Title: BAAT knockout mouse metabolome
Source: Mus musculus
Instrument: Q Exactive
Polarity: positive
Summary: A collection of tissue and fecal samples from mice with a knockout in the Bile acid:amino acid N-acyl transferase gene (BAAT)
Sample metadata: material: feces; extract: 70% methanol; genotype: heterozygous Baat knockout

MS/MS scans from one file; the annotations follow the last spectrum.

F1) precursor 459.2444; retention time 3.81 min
{55.0545, 74} "C4H7+"
{56.0498, 111} "C3H6N+"
{70.0651, 393} "C4H8N+"
{72.0444, 91} "C3H6NO+"
{72.0808, 999} "C4H10N+"
{74.0600, 494} "C3H8NO+"
{84.0443, 96} "C4H6NO+"
{84.0807, 256} "C5H10N+"
{86.0964, 655} "C5H12N+"
{88.0214, 113}
{110.0714, 85} "C5H8N3+"
{116.0704, 132} "C5H10NO2+"
{126.0550, 93} "C6H8NO2+"
{129.1023, 122} "C6H13N2O+"
{132.0477, 75}
{167.0812, 130} "C8H11N2O2+"
{209.0922, 206} "C10H13N2O3+"
{227.1023, 204} "C10H15N2O4+"
{261.1263, 144}
{326.1708, 143} "C15H24N3O5+"
{344.1815, 75} "C15H26N3O6+"
{361.1787, 527}
F2) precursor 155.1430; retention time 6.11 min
{53.0024, 30}
{55.0544, 60} "C4H7+"
{67.0543, 160} "C5H7+"
{71.0491, 999} "C4H7O+"
{72.9371, 103}
{73.0759, 47}
{79.0543, 25}
{81.0290, 13}
{81.0699, 189} "C6H9+"
{88.9709, 16}
{90.9477, 42}
{95.0855, 19}
{98.9840, 43}
{104.1271, 13}
{109.1011, 34}
{113.9638, 70}
{114.0913, 36}
{117.9505, 13}
{131.9742, 60}
F3) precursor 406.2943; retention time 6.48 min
{81.0698, 70} "C6H9+"
{93.0698, 59} "C7H9+"
{95.0855, 68} "C7H11+"
{105.0697, 120} "C8H9+"
{107.0855, 76} "C8H11+"
{119.0855, 105} "C9H11+"
{133.1011, 81} "C10H13+"
{145.1011, 249} "C11H13+"
{147.1167, 489} "C11H15+"
{159.1166, 77} "C12H15+"
{161.1324, 72} "C12H17+"
{165.1273, 59}
{197.1323, 61} "C15H17+"
{199.1480, 106} "C15H19+"
{211.1480, 59} "C16H19+"
{213.1637, 89} "C16H21+"
{307.2411, 94} "C23H31+"
{325.2522, 550}
{335.2367, 95} "C24H31O+"
{353.2469, 153} "C24H33O2+"
{371.2575, 999} "C24H35O3+"
{389.2676, 264} "C24H37O4+"
F4) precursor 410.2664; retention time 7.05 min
{55.0545, 154} "C4H7+"
{56.0496, 75} "C3H6N+"
{57.0701, 91} "C4H9+"
{67.0542, 188} "C5H7+"
{69.0698, 180} "C5H9+"
{81.0701, 88} "C6H9+"
{84.0808, 481} "C5H10N+"
{95.0853, 133} "C7H11+"
{105.0702, 85} "C8H9+"
{109.1013, 70} "C8H13+"
{121.1015, 94} "C9H13+"
{126.0549, 92} "C6H8NO2+"
{175.0591, 77}
{182.0344, 65}
{238.2529, 999} "C16H32N+"
{256.2627, 572} "C16H34NO+"
{343.0930, 70}
{364.2255, 80} "C17H35NO5P+"
{369.1563, 85}
{387.1676, 98}
{392.2560, 273} "C19H39NO5P+"
{410.2650, 533} "precursor"
F5) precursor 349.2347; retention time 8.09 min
{62.0601, 59}
{66.9117, 39}
{67.0543, 48} "C5H7+"
{67.0757, 38}
{69.0699, 63} "C5H9+"
{81.0697, 63} "C6H9+"
{91.0600, 84}
{95.0855, 70} "C7H11+"
{109.0647, 51} "C7H9O+"
{114.8785, 39}
{123.0803, 219} "C8H11O+"
{125.1638, 40}
{168.1700, 38}
{179.1431, 181} "C12H19O+"
{349.2341, 999} "precursor"

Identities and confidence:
F1 (459.2444): Likely formula C20H34N4O8 ([M+H]+, ion C20H35N4O8+).
Structure candidates for C20H34N4O8 [M+H]+, most likely first: CC(=O)NC(C(=O)NC(C(=O)NC(C(=O)N1CCCC1C(=O)O)C(C)C)C(C)O)C(C)O (in silico): 0.19; none of these: 0.81
F2 (155.1430): Likely formula C10H18O ([M+H]+, ion C10H19O+).
Structure candidates for C10H18O [M+H]+, most likely first: Linalool, C=CC(C)(O)CCC=C(C)C: 0.31; none of these: 0.69
F3 (406.2943): Level 3: related to the [M+NH4]+ ion of 12-Ketolithocholic acid, CC(CCC(=O)O)C1CCC2C3CCC4CC(O)CCC4(C)C3CC(=O)C12C, with -H2 (-2.0157 Da). 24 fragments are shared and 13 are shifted. Ion C24H40NO4+, neutral C24H36O4. The scaffold is a hypothesis.
F4 (410.2664): Tentative composition C19H41NO6P+. Class: Glycerophospholipids.
F5 (349.2347): Ion formula C19H34NaO4+; adduct and structure open. Another ion of the same compound would help confirm this.
